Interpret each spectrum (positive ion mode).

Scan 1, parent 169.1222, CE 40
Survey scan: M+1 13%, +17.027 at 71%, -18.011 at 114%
123.1171 100 C9H15+ loss of CH2O2
81.0700 93 C6H9+ loss of C4H8O2
93.0701 89 C7H9+ loss of C3H8O2
123.0809 71 C8H11O+ loss of C2H6O
109.0647 69 C7H9O+ loss of C3H8O
107.0857 65 C8H11+ loss of C2H6O2
109.1012 62 C8H13+ loss of C2H4O2
141.0916 56 C8H13O2+ loss of C2H4
95.0856 56 C7H11+ loss of C3H6O2
151.1119 54 C10H15O+ loss of H2O
133.1016 47 C10H13+ loss of 2 H2O
91.9648 44
67.0544 34 C5H7+
99.0443 32 C5H7O2+ loss of C5H10
151.0866 30
111.0811 28 C7H11O+ loss of C3H6O
64.0447 28
163.9933 26
-> The ion is C10H17O2+. Class: Lactones. (p = 1.00). RT = 24.7 min

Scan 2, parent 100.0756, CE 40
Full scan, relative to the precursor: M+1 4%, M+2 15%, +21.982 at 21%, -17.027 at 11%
100.0756 100 C5H10NO+ (precursor)
58.0288 2 C2H4NO+ loss of C3H6
55.0544 2 C4H7+ loss of CH3NO
69.0334 2 C4H5O+ loss of CH5N
82.0649 2 C5H8N+ loss of H2O
83.0851 2
73.0647 2 C4H9O+ loss of HCN
83.0491 2 C5H7O+ loss of NH3
72.0442 1 C3H6NO+ loss of C2H4
-> The ion is C5H10NO+. (p = 0.99). RT = 24.7 min

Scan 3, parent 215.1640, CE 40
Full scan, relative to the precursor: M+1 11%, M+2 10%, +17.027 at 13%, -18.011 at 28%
127.1120 100 C8H15O+ loss of C4H8O2
71.0492 25 C4H7O+
108.9807 17
109.1009 17 C8H13+
133.9834 13
73.0647 13 C4H9O+
72.0812 10
143.8128 10
-> The ion is C12H23O3+. (p = 0.96). RT = 24.7 min

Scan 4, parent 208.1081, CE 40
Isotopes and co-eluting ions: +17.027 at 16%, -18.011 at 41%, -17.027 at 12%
166.0975 100 C8H12N3O+ loss of C2H2O
124.0868 96 C6H10N3+ loss of C4H4O2
208.1087 51 C10H14N3O2+ (precursor)
149.0710 39 C8H9N2O+ loss of C2H5NO
166.1166 37
150.0663 23 C7H8N3O+ loss of C3H6O
59.0493 18 C3H7O+
83.0605 15 C4H7N2+
125.0707 15 C6H9N2O+ loss of C4H5NO
190.0971 10 C10H12N3O+ loss of H2O
78.8965 9
74.0602 9 C3H8NO+
65.0449 8
74.9806 8
-> The ion is C10H14N3O2+. (p = 0.99). RT = 24.7 min

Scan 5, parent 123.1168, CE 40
81.0698 100 C6H9+ loss of C3H6
123.1165 81 C9H15+ (precursor)
95.0856 38 C7H11+ loss of C2H4
80.0496 26
67.0543 18 C5H7+ loss of C4H8
95.0494 11
96.0326 9
-> The ion is C9H15+. (p = 1.00). RT = 24.7 min

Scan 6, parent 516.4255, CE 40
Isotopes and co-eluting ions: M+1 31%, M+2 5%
355.2842 100 C21H39O4+
57.0701 58 C4H9+
327.2522 51 C19H35O4+
127.1117 24 C8H15O+
71.0857 11 C5H11+
109.1014 10 C8H13+
95.0854 7 C7H11+
155.1429 7 C10H19O+
85.1013 6 C6H13+
81.0701 5 C6H9+
202.0807 4
335.8700 4
179.1304 3
-> Ion C29H58NO6+, likely [M+NH4]+ of C29H54O6; structure open. (p = 0.98). RT = 24.7 min

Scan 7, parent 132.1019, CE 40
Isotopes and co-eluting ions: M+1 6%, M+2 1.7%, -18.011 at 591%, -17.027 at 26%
132.1019 100 C6H14NO2+ (precursor)
114.0913 23 C6H12NO+ loss of H2O
70.0651 9 C4H8N+ loss of C2H6O2
88.0756 8 C4H10NO+ loss of C2H4O
84.0807 2 C5H10N+ loss of CH4O2
86.0963 2 C5H12N+ loss of CH2O2
90.0548 1
86.0603 1
-> [M+H]+ of C6H13NO2. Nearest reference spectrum 4-(2-Hydroxyethyl)morpholine, OCCN1CCOCC1; the fit is partial, so an isomer is as likely. RT = 24.7 min

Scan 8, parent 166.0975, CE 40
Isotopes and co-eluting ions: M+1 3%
124.0869 100 C6H10N3+ loss of C2H2O
166.0976 37 C8H12N3O+ (precursor)
125.0709 6 C6H9N2O+ loss of C2H3N
149.0708 6 C8H9N2O+ loss of NH3
73.0646 4 C4H9O+ loss of C4H3N3
123.0790 3
125.0360 3
83.0601 3
84.0444 3
115.9637 2
120.0804 2
-> The ion is C8H12N3O+. (p = 0.99). RT = 24.7 min

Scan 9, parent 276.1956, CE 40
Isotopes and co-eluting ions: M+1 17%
234.1852 100 C15H24NO+ loss of C2H2O
276.1955 27 C17H26NO2+ (precursor)
57.0700 17 C4H9+
233.1898 15 C16H25O+ loss of HNCO
177.1271 8 C12H17O+ loss of C5H9NO
178.1218 7 C11H16NO+ loss of C6H10O
217.1587 7 C15H21O+ loss of C2H5NO
161.0964 6 C11H13O+
234.2102 5
175.9006 3
86.0501 3
-> The ion is C17H26NO2+. (p = 0.93). RT = 24.7 min

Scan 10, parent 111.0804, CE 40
111.0804 100 C7H11O+ (precursor)
69.0699 87 C5H9+ loss of C2H2O
55.0545 38 C4H7+ loss of C3H4O
93.0698 30 C7H9+ loss of H2O
83.0604 24
83.0856 16 C6H11+ loss of CO
64.9566 8
92.9851 7
-> The ion is C7H11O+. (p = 1.00). RT = 24.7 min

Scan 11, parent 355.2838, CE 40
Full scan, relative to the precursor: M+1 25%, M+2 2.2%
355.2840 100 C21H39O4+ (precursor)
57.0700 75 C4H9+
127.1117 32 C8H15O+
71.0855 25 C5H11+
155.1431 24 C10H19O+
95.0855 21 C7H11+
81.0698 17 C6H9+
85.1011 14 C6H13+
227.2805 12
67.0543 11 C5H7+
109.1009 8 C8H13+
304.2740 4
285.0084 3
91.0572 3
261.0625 2
69.0699 2
327.9448 2
248.7429 2
-> The ion is C21H39O4+. May be an in-source fragment. (p = 0.98). RT = 24.7 min

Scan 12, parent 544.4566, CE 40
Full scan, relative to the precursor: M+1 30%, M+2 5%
355.2838 100 C21H39O4+
383.3156 50 C23H43O4+
57.0701 25 C4H9+
71.0854 20 C5H11+
155.1425 12 C10H19O+
95.0855 12 C7H11+
81.0699 11 C6H9+
85.1011 8 C6H13+
304.2980 8
127.1117 6 C8H15O+
67.0542 6 C5H7+
140.1014 5
103.0818 5
123.0864 5
138.9491 5
82.9254 4
-> Ion C31H62NO6+, likely [M+NH4]+ of C31H58O6; structure open. (p = 0.98). RT = 24.7 min

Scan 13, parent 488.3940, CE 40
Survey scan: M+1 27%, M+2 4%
327.2526 100 C19H35O4+
57.0700 57 C4H9+
127.1119 29 C8H15O+
229.2503 10
109.1013 7 C8H13+
67.0543 5 C5H7+
304.2810 4
327.2989 4
116.1365 3
81.9155 3
206.8517 3
67.9812 3
-> Best ion formula, uncertain: C27H54NO6+. RT = 24.7 min

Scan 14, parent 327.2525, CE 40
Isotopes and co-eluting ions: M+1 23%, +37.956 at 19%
57.0700 100 C4H9+
98.9841 70
327.2528 65 C19H35O4+ (precursor)
127.1117 47 C8H15O+
109.1010 15 C8H13+
174.9926 10
67.0542 9 C5H7+
226.2168 3
309.1605 3
152.0612 3
251.0002 2
233.0372 2
95.0491 2
232.9223 2
-> The ion is C19H35O4+. May be an in-source fragment. (p = 0.98). RT = 24.7 min

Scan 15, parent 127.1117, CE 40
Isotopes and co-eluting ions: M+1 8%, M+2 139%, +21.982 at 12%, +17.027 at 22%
81.0698 100 C6H9+ loss of C2H6O
109.0647 69
79.0543 33 C6H7+ loss of C2H8O
109.1012 33 C8H13+ loss of H2O
127.1114 28 C8H15O+ (precursor)
73.0651 25 C4H9O+ loss of C4H6
-> The ion is C8H15O+. May be an in-source fragment. (p = 1.00). RT = 24.7 min

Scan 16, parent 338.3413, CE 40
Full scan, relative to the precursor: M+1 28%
338.3414 100 C22H44NO+ (precursor)
83.0856 35 C6H11+
69.0699 33 C5H9+
57.0701 23 C4H9+
97.1009 22 C7H13+
227.8026 20
321.3148 20 C22H41O+ loss of NH3
55.0543 17 C4H7+
95.0855 15 C7H11+
303.3038 13 C22H39+ loss of H2O + NH3
135.1167 13 C10H15+
81.0698 12 C6H9+
71.0855 12 C5H11+
100.0754 11 C5H10NO+
121.1013 10 C9H13+
67.0543 10 C5H7+
93.0698 9 C7H9+
111.0803 9 C7H11O+
-> Lipid FA 22:1 amide (C22H43NO, [M+H]+), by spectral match. The chain is known only by its carbons and double bonds. RT = 24.7 min

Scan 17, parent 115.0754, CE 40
69.0698 100 C5H9+ loss of CH2O2
80.0574 51
97.0649 38 C6H9O+ loss of H2O
97.0842 36
70.0731 26
73.0649 14 C4H9O+ loss of C2H2O
55.0544 13 C4H7+ loss of C2H4O2
57.0336 11 C3H5O+ loss of C3H6O
62.0191 9
-> Ion C6H11O2+, likely [M+H]+ of C6H10O2; structure open. Class: Lactones. (p = 0.99). RT = 24.7 min.
Structure candidates for C6H10O2 [M+H]+, most likely first: Caprolactone, O=C1CCCCCO1 (0.26) | Hexane-2,5-dione, CC(=O)CCC(C)=O (0.04) | Gamma-Caprolactone, CCC1CCC(=O)O1 (0.04) | 3,4-hexanedione, CCC(=O)C(=O)CC (0.04) | not listed (0.62)

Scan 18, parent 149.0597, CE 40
121.0283 100 C7H5O2+ loss of C2H4
65.0386 37 C5H5+ loss of C4H4O2
121.0394 32
93.0335 21 C6H5O+ loss of C3H4O
105.0333 16 C7H5O+ loss of C2H4O
149.0595 15 C9H9O2+ (precursor)
111.0440 10 C6H7O2+ loss of C3H2
-> The ion is C9H9O2+. (p = 1.00). RT = 24.7 min.
Structure candidates for C9H10O3 [M+H-H2O]+, most likely first: Ethyl salicylate, CCOC(=O)c1ccccc1O (0.20) | 2-Ethoxybenzoic acid, CCOc1ccccc1C(=O)O (0.03) | not listed (0.77)

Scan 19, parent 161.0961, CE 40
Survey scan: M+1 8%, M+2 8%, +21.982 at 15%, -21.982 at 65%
161.0959 100 C11H13O+ (precursor)
133.0647 57 C9H9O+ loss of C2H4
105.0698 19 C8H9+ loss of C3H4O
133.1008 14 C10H13+ loss of CO
119.0854 9 C9H11+ loss of C2H2O
146.0733 8 C10H10O+•
91.0539 6 C7H7+ loss of C4H6O
143.0852 6 C11H11+ loss of H2O
101.0600 5
117.0701 5 C9H9+ loss of C2H4O
-> The ion is C11H13O+. May be an in-source fragment. (p = 1.00). RT = 24.7 min

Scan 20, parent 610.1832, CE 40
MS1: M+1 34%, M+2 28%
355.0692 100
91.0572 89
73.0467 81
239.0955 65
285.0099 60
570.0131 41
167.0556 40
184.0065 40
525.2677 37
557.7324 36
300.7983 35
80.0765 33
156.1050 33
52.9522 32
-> No annotation. RT = 24.7 min

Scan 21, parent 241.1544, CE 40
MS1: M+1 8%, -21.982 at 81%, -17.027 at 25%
171.1127 100 C8H15N2O2+ loss of C4H6O
125.1073 89 C7H13N2+
241.1554 83 C12H21N2O3+ (precursor)
126.0913 12 C7H12NO+
195.1399 6
172.0978 6
-> The ion is C12H21N2O3+. (p = 0.91). RT = 24.8 min

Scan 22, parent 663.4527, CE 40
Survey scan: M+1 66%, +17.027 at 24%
607.3903 100 C38H56O4P+ loss of C4H8
439.2031 100 C26H32O4P+
551.3300 79 C34H48O4P+
327.0778 76 C18H16O4P+
495.2661 72 C30H40O4P+
383.1407 72 C22H24O4P+
663.4514 27 C42H64O4P+ (precursor)
57.0700 25 C4H9+
251.0463 14 C12H12O4P+
233.9210 9
290.1502 6
60.9863 6
115.0813 6
64.9553 5
-> Level 4: C42H63O4P | [M+H]+. RT = 24.8 min

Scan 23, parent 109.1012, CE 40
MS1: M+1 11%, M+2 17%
109.1011 100 C8H13+ (precursor)
67.0543 71 C5H7+ loss of C3H6
81.0697 40 C6H9+ loss of C2H4
79.0540 11 C6H7+ loss of C2H6
94.0413 7
-> The ion is C8H13+. (p = 1.00). RT = 24.8 min

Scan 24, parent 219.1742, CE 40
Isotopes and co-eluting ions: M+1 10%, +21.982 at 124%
219.1741 100 C15H23O+ (precursor)
203.1426 25 C14H19O+ loss of CH4
95.0488 7 C6H7O+
89.0594 7
121.1009 4 C9H13+ loss of C6H10O
161.1328 4 C12H17+ loss of C3H6O
119.0848 3 C9H11+
141.0004 3
57.0700 3 C4H9+
201.1636 3 C15H21+ loss of H2O
133.1010 3 C10H13+ loss of C5H10O
135.0798 2 C9H11O+ loss of C6H12
105.0694 2 C8H9+
75.9750 2
77.0383 2 C6H5+
81.0698 2 C6H9+
145.1003 2 C11H13+ loss of C4H10O
-> The ion is C15H23O+. (p = 1.00). RT = 24.8 min

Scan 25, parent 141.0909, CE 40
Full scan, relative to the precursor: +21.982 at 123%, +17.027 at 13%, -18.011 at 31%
95.0856 100 C7H11+ loss of CH2O2
141.0912 48 C8H13O2+ (precursor)
123.0806 36 C8H11O+ loss of H2O
70.0290 26
72.0195 24
-> The ion is C8H13O2+. (p = 0.99). RT = 24.8 min.
Structure candidates for C8H12O2 [M+H]+, most likely first: 4,5,5-trimethyl-3-methylideneoxolan-2-one, C=C1C(=O)OC(C)(C)C1C (0.06) | 4-methylcyclohexene-1-carboxylic acid, CC1CC=C(C(=O)O)CC1 (0.04) | not listed (0.90)

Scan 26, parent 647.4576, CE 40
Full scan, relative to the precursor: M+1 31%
647.4573 100 C42H64O3P+ (precursor)
147.1162 25 C11H15+
57.0701 20 C4H9+
291.1138 19 C16H20O3P+
235.0516 19 C12H12O3P+
347.1764 13 C20H28O3P+
304.2794 5
130.9182 5
341.1755 4
98.9672 4
569.9623 4
122.1618 4
139.8556 4
122.8561 4
-> Ion C42H64O3P+, likely [M+H]+ of C42H63O3P; structure open. (p = 0.95). RT = 24.8 min.
Structure candidates for C42H63O3P [M+H]+, most likely first: Irgafos 168, CC(C)(C)c1ccc(OP(Oc2ccc(C(C)(C)C)cc2C(C)(C)C)Oc2ccc(C(C)(C)C)cc2C(C)(C)C)c(C(C)(C)C)c1 (0.29) | tris(3,5-ditert-butylphenyl) phosphite, CC(C)(C)c1cc(OP(Oc2cc(C(C)(C)C)cc(C(C)(C)C)c2)Oc2cc(C(C)(C)C)cc(C(C)(C)C)c2)cc(C(C)(C)C)c1 (0.14) | tris(2,3-ditert-butylphenyl) phosphite, CC(C)(C)c1cccc(OP(Oc2cccc(C(C)(C)C)c2C(C)(C)C)Oc2cccc(C(C)(C)C)c2C(C)(C)C)c1C(C)(C)C (0.06) | tris(2,5-ditert-butylphenyl) phosphite, CC(C)(C)c1ccc(C(C)(C)C)c(OP(Oc2cc(C(C)(C)C)ccc2C(C)(C)C)Oc2cc(C(C)(C)C)ccc2C(C)(C)C)c1 (0.05) | tris(2,6-ditert-butylphenyl) phosphite, CC(C)(C)c1cccc(C(C)(C)C)c1OP(Oc1c(C(C)(C)C)cccc1C(C)(C)C)Oc1c(C(C)(C)C)cccc1C(C)(C)C (0.04) | not listed (0.42)

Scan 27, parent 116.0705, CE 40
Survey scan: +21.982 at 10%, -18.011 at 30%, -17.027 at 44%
116.0704 100 C5H10NO2+ (precursor)
72.0805 51 C4H10N+ loss of CO2
70.0651 47 C4H8N+ loss of CH2O2
74.0962 29
88.0756 26 C4H10NO+ loss of CO
74.9372 20
88.0216 17
59.9902 12
74.9270 11
-> The ion is C5H10NO2+. (p = 0.98). RT = 24.8 min.
Structure candidates for C5H9NO2 [M+H]+, most likely first: 6-methylmorpholin-2-one, CC1CNCC(=O)O1 (0.12) | not listed (0.88)

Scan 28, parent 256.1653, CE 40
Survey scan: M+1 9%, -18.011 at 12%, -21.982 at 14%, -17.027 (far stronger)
239.1393 100 C12H19N2O3+ loss of NH3
193.1329 58 C11H17N2O+ loss of CH5NO2
133.0854 29
89.0594 22
165.1389 18 C10H17N2+ loss of C2H5NO3
212.1286 17 C11H18NO3+ loss of CH4N2
212.0300 15
-> Ion C12H22N3O3+, likely [M+NH4]+ of C12H18N2O3; structure open. (p = 0.92). RT = 24.8 min

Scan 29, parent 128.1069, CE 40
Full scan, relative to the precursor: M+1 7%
128.1069 100 C7H14NO+ (precursor)
60.0445 26 C2H6NO+ loss of C5H8
69.0699 25 C5H9+ loss of C2H5NO
58.0652 7 C3H8N+ loss of C4H6O
100.0758 5 C5H10NO+ loss of C2H4
52.9875 1
97.9693 1
-> The ion is C7H14NO+. (p = 1.00). RT = 24.8 min

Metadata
MS platform: Thermo Q Exactive HF-X Orbitrap
Run type: pooled QC
Method: data-dependent MS/MS, positive mode
Run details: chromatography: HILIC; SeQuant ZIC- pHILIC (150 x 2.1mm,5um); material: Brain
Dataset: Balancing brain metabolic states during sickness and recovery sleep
